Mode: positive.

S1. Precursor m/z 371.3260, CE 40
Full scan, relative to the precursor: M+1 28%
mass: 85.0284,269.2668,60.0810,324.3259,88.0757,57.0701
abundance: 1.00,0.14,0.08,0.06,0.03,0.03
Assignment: Ion formula probably C21H43N2O3+. Likely class: Fatty Acyls. Confidence 0.76. Retention 5.5 min.

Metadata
Source: Mus musculus
Mass spectrometer: Thermo Q Exactive Orbitrap
Material: tumor interstitial fluid (pancreatic ductal adenocarcinoma)
Treatment: vehicle (saline, oral gavage)
Time: 2 hours after treatment
Run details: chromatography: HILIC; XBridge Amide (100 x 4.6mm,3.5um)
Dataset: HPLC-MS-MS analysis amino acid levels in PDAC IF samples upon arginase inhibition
